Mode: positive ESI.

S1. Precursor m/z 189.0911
{"mz_array": [69.034,80.946,105.034,105.963,106.037,116.966,139.982,144.961,154.969,161.096,162.100,167.977,189.090], "intensity_array": [23,3,100,4,8,6,11,2,4,40,6,19,3], "ann": ["C4H5O+ (loss of C8H8O)","","C7H5O+ (loss of C5H8O)","","","","","","","C11H13O+ (loss of CO)","","","precursor"]}
Best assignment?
The ion is C12H13O2+. Confidence 1.00. tR 4.8 min.

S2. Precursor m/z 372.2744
{"mz_array": [57.071,73.047,74.097,75.100,91.057,132.102,217.751], "intensity_array": [10,2,100,6,3,2,7], "ann": ["C4H9+","","C4H12N+","","","",""]}
What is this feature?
The ion is C20H38NO5+. Confidence 0.99. tR 4.8 min.

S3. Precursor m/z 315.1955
{"mz_array": [57.071,67.055,74.097,81.070,93.070,95.086,107.049,107.086,109.101,115.076,119.086,120.056,121.065,121.101,123.117,133.065,133.101,134.071,135.080,137.096,143.107,145.101,147.080,149.060,149.096,161.096,163.112,164.115,173.096,187.111,199.111,215.070,256.072,269.190,270.193,315.196], "intensity_array": [4,4,52,6,5,7,3,5,14,6,4,6,13,4,3,3,24,6,3,4,4,3,31,5,6,6,100,14,4,5,3,5,6,18,4,7], "ann": ["C4H9+","","","C6H9+","C7H9+","C7H11+","","C8H11+","C8H13+","C6H11O2+","C9H11+ (loss of C11H16O3)","","C8H9O+ (loss of C12H18O2)","C9H13+ (loss of C11H14O3)","","","C10H13+ (loss of C10H14O3)","","","C9H13O+ (loss of C11H14O2)","C8H15O2+ (loss of C12H12O)","","C10H11O+ (loss of C10H16O2)","C9H9O2+ (loss of C11H18O)","C10H13O+ (loss of C10H14O2)","C11H13O+ (loss of C9H14O2)","C11H15O+ (loss of C9H12O2)","","","","","C13H11O3+ (loss of C7H16)","","C19H25O+ (loss of CH2O2)","","precursor"]}
What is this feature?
The ion is C20H27O3+. Confidence 1.00. tR 4.6 min.

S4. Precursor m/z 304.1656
{"mz_array": [67.055,69.070,71.050,74.097,79.055,81.070,85.065,93.070,95.049,95.086,97.065,105.070,107.086,109.102,120.056,121.059,121.101,123.080,125.097,131.085,137.096,149.096,155.107,167.107,286.155,287.159,304.164], "intensity_array": [4,3,2,5,6,5,3,10,3,4,3,2,6,3,100,8,14,2,2,4,2,5,4,3,21,5,15], "ann": ["C5H7+","","","C4H12N+","C6H7+","C6H9+","","C7H9+","","","","","C8H11+ (loss of C8H11N3O3)","","C6H6N3+ (loss of C10H16O3)","","C9H13+ (loss of C7H9N3O3)","","","","","C10H13O+ (loss of C6H9N3O2)","C9H15O2+ (loss of C7H7N3O)","","","","precursor"]}
Identity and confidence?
C16H22N3O3+; most likely C16H21N3O3 as [M+H]+. No structure assigned. Confidence 0.97. tR 4.9 min.

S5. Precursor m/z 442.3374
{"mz_array": [57.034,59.050,60.053,74.097,91.058,99.081,115.076,117.091,132.102,175.133], "intensity_array": [6,100,4,21,2,2,2,23,4,4], "ann": ["C3H5O+","C3H7O+","","","","","","C6H13O2+","",""]}
What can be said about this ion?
The ion is C21H48NO8+. Confidence 1.00. tR 4.8 min.

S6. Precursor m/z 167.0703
{"mz_array": [55.055,57.034,57.045,67.055,69.071,70.066,71.050,79.055,80.945,81.070,83.050,83.086,84.960,92.050,93.070,95.050,95.086,96.053,102.971,107.086,109.065,109.101,116.966,121.028,121.101,123.081,123.117,128.951,139.039,139.982,144.961,146.961,149.060,149.096,154.969,167.070], "intensity_array": [4,3,4,8,7,3,4,6,3,17,4,4,65,4,9,100,11,7,6,12,7,7,11,16,6,11,8,10,6,10,4,5,21,4,4,19], "ann": ["C4H7+ (loss of C5H4O3)","","","C5H7+ (loss of C4H4O3)","C5H9+ (loss of C4H2O3)","","","C6H7+ (loss of C3H4O3)","","C6H9+ (loss of C3H2O3)","C5H7O+ (loss of C4H4O2)","","","","C7H9+ (loss of C2H2O3)","C6H7O+ (loss of C3H4O2)","C7H11+ (loss of C2O3)","","","","C7H9O+ (loss of C2H2O2)","","","C7H5O2+ (loss of C2H6O)","","C8H11O+ (loss of CO2)","","","C7H7O3+ (loss of C2H4)","","","","C9H9O2+ (loss of H2O)","","","precursor"]}
Identity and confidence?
C9H11O3+; most likely C9H10O3 as [M+H]+. No structure assigned. Confidence 0.92. tR 4.7 min.
Chance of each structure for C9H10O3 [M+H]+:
  6% 3,5-Dimethoxybenzaldehyde, COc1cc(C=O)cc(OC)c1
  4% 4-methyl-3a,4,5,7a-tetrahydro-2-benzofuran-1,3-dione, CC1CC=CC2C(=O)OC(=O)C12
  4% 2,5-Dimethoxybenzaldehyde, COc1ccc(OC)c(C=O)c1
  4% 3-ethoxybenzoic acid, CCOc1cccc(C(=O)O)c1
  82% other

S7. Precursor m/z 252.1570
{"mz_array": [55.055,57.071,67.055,69.071,71.050,71.086,73.065,81.034,81.070,83.086,85.065,91.055,93.070,95.049,95.086,97.065,99.081,105.070,107.086,109.065,109.101,115.076,119.086,121.101,123.081,131.086,133.101,135.080,135.117,137.096,149.096,151.112,155.107,196.170,219.795,221.070], "intensity_array": [20,24,29,100,29,18,14,15,42,15,18,13,37,20,60,29,22,16,24,16,34,25,22,17,20,15,18,15,15,19,13,17,32,17,22,14], "ann": ["C4H7+ (loss of C8H16NNaO3)","C4H9+ (loss of C8H14NNaO3)","C5H7+ (loss of C7H16NNaO3)","C5H9+ (loss of C7H14NNaO3)","C4H7O+ (loss of C8H16NNaO2)","C5H11+ (loss of C7H12NNaO3)","C4H9O+ (loss of C8H14NNaO2)","C5H5O+ (loss of C7H18NNaO2)","C6H9+ (loss of C6H14NNaO3)","C6H11+ (loss of C6H12NNaO3)","C5H9O+ (loss of C7H14NNaO2)","C7H7+ (loss of C5H16NNaO3)","C7H9+ (loss of C5H14NNaO3)","C6H7O+ (loss of C6H16NNaO2)","C7H11+ (loss of C5H12NNaO3)","C6H9O+ (loss of C6H14NNaO2)","C6H11O+ (loss of C6H12NNaO2)","C8H9+ (loss of C4H14NNaO3)","C8H11+ (loss of C4H12NNaO3)","C7H9O+ (loss of C5H14NNaO2)","C8H13+ (loss of C4H10NNaO3)","C6H11O2+ (loss of C6H12NNaO)","C9H11+ (loss of C3H12NNaO3)","C9H13+ (loss of C3H10NNaO3)","C8H11O+ (loss of C4H12NNaO2)","C10H11+ (loss of C2H12NNaO3)","C10H13+ (loss of C2H10NNaO3)","C9H11O+ (loss of C3H12NNaO2)","C10H15+ (loss of C2H8NNaO3)","C9H13O+ (loss of C3H10NNaO2)","C10H13O+ (loss of C2H10NNaO2)","C10H15O+ (loss of C2H8NNaO2)","C9H15O2+ (loss of C3H8NNaO)","","",""]}
Annotation?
The ion is C12H23NNaO3+. This ion alone may not settle the call. Confidence 0.97. tR 4.8 min.

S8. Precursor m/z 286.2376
{"mz_array": [57.071,58.066,67.055,69.070,71.050,74.097,75.101,79.055,81.071,83.086,85.065,93.070,95.049,95.086,97.065,99.081,105.070,107.085,109.102,119.085,120.056,121.101,123.080,123.117,131.085,132.102,133.101,134.071,135.081,135.116,149.096,225.126,270.206], "intensity_array": [10,3,5,6,5,100,6,3,8,3,4,8,2,11,3,5,3,5,8,4,18,3,3,2,3,3,2,12,2,3,4,2,2], "ann": ["C4H9+","","C5H7+","C5H9+","C4H7O+","","","","C6H9+","","","C7H9+ (loss of C9H23NO3)","","C7H11+ (loss of C9H21NO3)","","C6H11O+ (loss of C10H21NO2)","","C8H11+ (loss of C8H21NO3)","C8H13+ (loss of C8H19NO3)","","","","","","","","","","","","C10H13O+ (loss of C6H19NO2)","",""]}
Identity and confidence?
The ion is C16H32NO3+. Confidence 1.00. tR 4.8 min.

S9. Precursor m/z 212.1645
{"mz_array": [55.055,57.034,57.071,67.055,69.070,71.050,71.086,73.029,79.055,81.070,83.050,83.086,85.065,86.061,93.070,95.050,95.086,97.065,97.102,99.081,100.076,107.086,109.101,111.081,114.091,121.101,135.117,141.000,149.132,154.122,159.117,166.159,167.143,167.162,184.170,212.164], "intensity_array": [32,15,32,58,100,16,26,23,26,88,12,99,15,11,68,16,60,38,13,21,18,52,25,28,12,32,16,13,88,26,19,85,29,11,15,81], "ann": ["C4H7+ (loss of C8H15NO2)","C3H5O+ (loss of C9H17NO)","C4H9+ (loss of C8H13NO2)","C5H7+ (loss of C7H15NO2)","C5H9+ (loss of C7H13NO2)","C4H7O+ (loss of C8H15NO)","C5H11+ (loss of C7H11NO2)","C3H5O2+ (loss of C9H17N)","C6H7+ (loss of C6H15NO2)","C6H9+ (loss of C6H13NO2)","C5H7O+ (loss of C7H15NO)","C6H11+ (loss of C6H11NO2)","C5H9O+ (loss of C7H13NO)","C4H8NO+ (loss of C8H14O)","C7H9+ (loss of C5H13NO2)","C6H7O+ (loss of C6H15NO)","C7H11+ (loss of C5H11NO2)","C6H9O+ (loss of C6H13NO)","C7H13+ (loss of C5H9NO2)","C6H11O+ (loss of C6H11NO)","C5H10NO+ (loss of C7H12O)","C8H11+ (loss of C4H11NO2)","C8H13+ (loss of C4H9NO2)","C7H11O+ (loss of C5H11NO)","C6H12NO+ (loss of C6H10O)","C9H13+ (loss of C3H9NO2)","C10H15+ (loss of C2H7NO2)","","C11H17+ (loss of CH5NO2)","C9H16NO+ (loss of C3H6O)","C12H15+ (loss of 2 H2O + NH3)","C11H20N+ (loss of CH2O2)","C11H19O+ (loss of CH3NO)","","C11H22NO+ (loss of CO)","precursor"]}
Annotation?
The ion is C12H22NO2+. Confidence 1.00. tR 4.8 min.
Chance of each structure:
  16% azacyclotridecane-2,13-dione, O=C1CCCCCCCCCCC(=O)N1 as [M+H]+
  9% 12-amino-12-oxododecanoic acid, NC(=O)CCCCCCCCCCC(=O)O as [M+H-H2O]+ (in silico)
  75% other

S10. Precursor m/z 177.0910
{"mz_array": [55.019,55.055,56.965,57.071,67.055,69.071,81.070,83.086,91.055,93.070,95.086,97.102,103.055,105.070,107.086,109.065,119.049,119.086,121.065,121.101,122.068,131.085,133.065,133.101,135.117,137.096,149.012,149.060,149.096,150.063,150.100,159.081,159.117,161.096,174.985,177.091], "intensity_array": [3,4,2,2,2,2,3,5,4,10,4,4,2,6,5,2,2,4,100,4,10,3,9,4,2,2,3,59,16,6,2,4,2,3,3,44], "ann": ["","","","","","","","","C7H7+ (loss of C4H6O2)","C7H9+ (loss of C4H4O2)","","","","C8H9+ (loss of C3H4O2)","C8H11+ (loss of C3H2O2)","","","C9H11+ (loss of C2H2O2)","C8H9O+ (loss of C3H4O)","","","","C9H9O+ (loss of C2H4O)","","","","","C9H9O2+ (loss of C2H4)","C10H13O+ (loss of CO)","","","","","","","precursor"]}
Which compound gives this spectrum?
The ion is C11H13O2+. Confidence 0.97. tR 4.5 min.

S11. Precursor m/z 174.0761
{"mz_array": [56.050,57.034,72.045,81.071,86.061,87.044,91.055,92.900,93.070,98.060,104.071,105.034,105.055,105.070,107.086,119.086,121.065,121.101,125.003,128.071,131.085,132.066,132.080,133.101,135.117,146.081,148.097,149.012,149.060,149.097,149.132,151.937,158.081,159.081,159.117,174.076], "intensity_array": [13,100,7,7,12,7,10,6,15,6,25,7,8,9,10,13,29,7,8,23,10,19,15,15,6,39,41,9,19,7,7,10,17,8,11,51], "ann": ["C3H6N+ (loss of C4H6O4)","C3H5O+ (loss of C4H7NO3)","C3H6NO+ (loss of C4H6O3)","C6H9+ (loss of CH3NO4)","C4H8NO+ (loss of C3H4O3)","C4H7O2+ (loss of C3H5NO2)","","","","C5H8NO+ (loss of C2H4O3)","C4H10NO2+ (loss of C3H2O2)","","C4H9O3+ (loss of C3H3NO)","","","","","","","C6H10NO2+ (loss of CH2O2)","","C5H10NO3+ (loss of C2H2O)","","","","C6H12NO3+ (loss of CO)","","","","","","","","","","precursor"]}
Identity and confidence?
The ion is C7H12NO4+. Confidence 0.98. tR 4.6 min.

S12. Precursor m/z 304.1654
{"mz_array": [55.935,67.055,69.070,74.097,79.055,81.070,83.049,93.070,95.049,95.086,107.086,113.060,119.085,120.056,121.029,121.059,121.101,131.085,133.101,149.060,149.096,167.106,177.054,286.155,287.160,304.163], "intensity_array": [4,4,3,6,6,3,3,9,2,6,6,2,4,100,5,6,14,4,2,14,5,3,2,20,5,5], "ann": ["","C5H7+","","C4H12N+","C6H7+","","","C7H9+","","C7H11+","C8H11+ (loss of C8H11N3O3)","","","C6H6N3+ (loss of C10H16O3)","C7H5O2+ (loss of C9H17N3O)","","C9H13+ (loss of C7H9N3O3)","","","C9H9O2+ (loss of C7H13N3O)","C10H13O+ (loss of C6H9N3O2)","","","C16H20N3O2+ (loss of H2O)","","precursor"]}
Annotation?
C16H22N3O3+; most likely C16H21N3O3 as [M+H]+. No structure assigned. Confidence 0.96. tR 4.6 min.

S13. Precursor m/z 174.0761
{"mz_array": [56.050,57.034,67.055,72.045,79.055,81.070,86.061,87.044,91.055,93.070,95.086,98.060,104.071,105.055,105.070,106.992,107.086,119.086,121.065,121.101,125.003,128.071,128.951,131.085,132.066,132.081,133.101,146.081,147.081,148.097,149.012,149.059,151.937,158.081,159.117,174.076], "intensity_array": [15,100,7,9,6,11,15,7,10,12,7,6,29,6,8,6,7,13,11,8,10,22,6,8,15,16,15,43,7,42,11,7,7,18,10,57], "ann": ["C3H6N+ (loss of C4H6O4)","C3H5O+ (loss of C4H7NO3)","C5H7+ (loss of C2H5NO4)","C3H6NO+ (loss of C4H6O3)","C6H7+ (loss of CH5NO4)","C6H9+ (loss of CH3NO4)","C4H8NO+ (loss of C3H4O3)","C4H7O2+ (loss of C3H5NO2)","","","","C5H8NO+ (loss of C2H4O3)","C4H10NO2+ (loss of C3H2O2)","C4H9O3+ (loss of C3H3NO)","","","","","","","","C6H10NO2+ (loss of CH2O2)","","","C5H10NO3+ (loss of C2H2O)","","","C6H12NO3+ (loss of CO)","","","","","","","","precursor"]}
What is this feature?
The ion is C7H12NO4+. Confidence 0.98. tR 4.8 min.

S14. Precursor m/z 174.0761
{"mz_array": [56.050,57.034,72.045,79.055,81.070,86.061,87.044,91.055,93.071,95.086,104.071,105.055,105.070,107.086,110.060,118.065,119.086,121.065,121.101,125.003,128.071,131.002,131.085,132.066,132.081,133.101,146.081,147.080,148.097,149.012,149.060,151.937,158.081,159.080,159.104,174.076], "intensity_array": [15,100,7,6,7,13,6,9,9,6,24,7,13,6,6,10,18,15,6,9,23,6,6,16,19,12,43,9,44,13,11,11,20,9,6,49], "ann": ["C3H6N+ (loss of C4H6O4)","C3H5O+ (loss of C4H7NO3)","C3H6NO+ (loss of C4H6O3)","C6H7+ (loss of CH5NO4)","C6H9+ (loss of CH3NO4)","C4H8NO+ (loss of C3H4O3)","C4H7O2+ (loss of C3H5NO2)","","","","C4H10NO2+ (loss of C3H2O2)","C4H9O3+ (loss of C3H3NO)","","","C6H8NO+ (loss of CH2O2 + H2O)","","","","","","C6H10NO2+ (loss of CH2O2)","","","C5H10NO3+ (loss of C2H2O)","","","C6H12NO3+ (loss of CO)","","","","","","","","","precursor"]}
What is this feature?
The ion is C7H12NO4+. Confidence 0.98. tR 4.7 min.

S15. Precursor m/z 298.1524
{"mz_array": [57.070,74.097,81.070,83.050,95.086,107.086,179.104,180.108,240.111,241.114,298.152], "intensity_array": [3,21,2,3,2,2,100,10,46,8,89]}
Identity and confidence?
No annotation. tR 4.6 min.

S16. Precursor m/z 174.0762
{"mz_array": [56.050,57.034,72.045,81.071,86.061,87.044,91.054,93.070,95.086,104.071,105.055,105.070,106.992,107.085,110.060,118.065,119.086,121.065,121.101,125.003,128.071,128.950,131.001,131.085,132.065,132.081,133.101,133.926,146.081,147.081,148.097,149.011,149.059,151.937,158.081,174.076], "intensity_array": [13,100,7,9,14,8,6,7,8,29,6,9,6,7,5,5,11,7,7,8,24,5,6,6,21,19,11,7,39,7,45,10,6,11,17,52], "ann": ["C3H6N+ (loss of C4H6O4)","C3H5O+ (loss of C4H7NO3)","C3H6NO+ (loss of C4H6O3)","C6H9+ (loss of CH3NO4)","C4H8NO+ (loss of C3H4O3)","C4H7O2+ (loss of C3H5NO2)","","","","C4H10NO2+ (loss of C3H2O2)","C4H9O3+ (loss of C3H3NO)","","","","C6H8NO+ (loss of CH2O2 + H2O)","","","","","","C6H10NO2+ (loss of CH2O2)","","","","C5H10NO3+ (loss of C2H2O)","","","","C6H12NO3+ (loss of CO)","","","","","","","precursor"]}
Which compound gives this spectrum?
The ion is C7H12NO4+. Confidence 0.98. tR 4.9 min.

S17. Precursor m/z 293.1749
{"mz_array": [55.055,71.050,74.097,79.055,81.070,93.070,95.086,97.065,107.049,107.086,108.053,109.065,109.101,119.086,121.065,121.101,123.080,123.117,133.065,135.080,139.112,145.101,147.080,149.059,149.096,157.049,159.081,159.117,167.107,173.096,177.091,211.148,229.159,230.162,275.163,293.173], "intensity_array": [5,6,17,6,14,13,12,5,100,9,9,7,14,6,20,23,7,5,7,5,7,6,28,6,6,10,5,9,7,5,10,6,28,7,8,29], "ann": ["C4H7+","C4H7O+","","C6H7+","C6H9+","C7H9+","C7H11+ (loss of C10H14O4)","C6H9O+ (loss of C11H16O3)","C7H7O+ (loss of C10H18O3)","C8H11+ (loss of C9H14O4)","","C7H9O+ (loss of C10H16O3)","C8H13+ (loss of C9H12O4)","C9H11+ (loss of C8H14O4)","C8H9O+ (loss of C9H16O3)","C9H13+ (loss of C8H12O4)","C8H11O+ (loss of C9H14O3)","C9H15+ (loss of C8H10O4)","C9H9O+ (loss of C8H16O3)","C9H11O+ (loss of C8H14O3)","C9H15O+ (loss of C8H10O3)","C11H13+ (loss of C6H12O4)","C10H11O+ (loss of C7H14O3)","C9H9O2+ (loss of C8H16O2)","C10H13O+ (loss of C7H12O3)","C7H9O4+ (loss of C10H16)","C11H11O+ (loss of C6H14O3)","C12H15+ (loss of C5H10O4)","C10H15O2+ (loss of C7H10O2)","C12H13O+ (loss of C5H12O3)","C11H13O2+ (loss of C6H12O2)","C16H19+ (loss of CH6O4)","C16H21O+ (loss of CH2O2 + H2O)","","","precursor"]}
Identity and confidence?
C17H25O4+; most likely C17H24O4 as [M+H]+. No structure assigned. Confidence 0.95. tR 4.5 min.
Chance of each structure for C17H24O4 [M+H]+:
  33% CC1(C(=O)O)CCCC2(C)C1CCC1=CC(=O)CCC12O
  3% Aquilarabietic acid K, CC1(C(=O)O)CCCC2(C)C3CCC(=O)CC3C(=O)CC12
  64% other

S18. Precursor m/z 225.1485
{"mz_array": [55.055,57.034,57.070,67.055,69.071,71.050,79.055,81.070,83.050,83.086,85.065,90.977,91.055,93.070,95.086,97.065,97.101,107.086,109.065,109.102,111.080,119.085,121.101,123.081,123.117,125.096,131.085,133.101,149.132,151.112,161.132,168.138,173.133,191.143,209.153,211.123], "intensity_array": [39,30,25,62,65,44,37,96,26,41,41,37,30,55,100,36,26,73,24,63,28,22,54,29,21,25,24,67,36,22,27,47,32,20,30,31], "ann": ["C4H7+ (loss of C9H14O3)","C3H5O+ (loss of C10H16O2)","C4H9+ (loss of C9H12O3)","C5H7+ (loss of C8H14O3)","C5H9+ (loss of C8H12O3)","C4H7O+ (loss of C9H14O2)","C6H7+ (loss of C7H14O3)","C6H9+ (loss of C7H12O3)","C5H7O+ (loss of C8H14O2)","C6H11+ (loss of C7H10O3)","C5H9O+ (loss of C8H12O2)","","C7H7+ (loss of C6H14O3)","C7H9+ (loss of C6H12O3)","C7H11+ (loss of C6H10O3)","C6H9O+ (loss of C7H12O2)","C7H13+ (loss of C6H8O3)","C8H11+ (loss of C5H10O3)","C7H9O+ (loss of C6H12O2)","C8H13+ (loss of C5H8O3)","C7H11O+ (loss of C6H10O2)","C9H11+ (loss of C4H10O3)","C9H13+ (loss of C4H8O3)","C8H11O+ (loss of C5H10O2)","C9H15+ (loss of C4H6O3)","C8H13O+ (loss of C5H8O2)","C10H11+ (loss of C3H10O3)","C10H13+ (loss of C3H8O3)","C11H17+ (loss of C2H4O3)","C10H15O+ (loss of C3H6O2)","C12H17+ (loss of CH2O2 + H2O)","","","","",""]}
Annotation?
The ion is C13H21O3+. Confidence 0.99. tR 4.9 min.

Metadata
Source given for the study: environmental samples
Mass spectrometer: Q Exactive HF
Preparation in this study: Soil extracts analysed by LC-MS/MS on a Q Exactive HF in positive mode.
Method: positive mode LC-MS/MS, Q Exactive HF
Setting: forest
Material: forest soil
Title: Tuebingen Forest Soil Meta-Metabolome
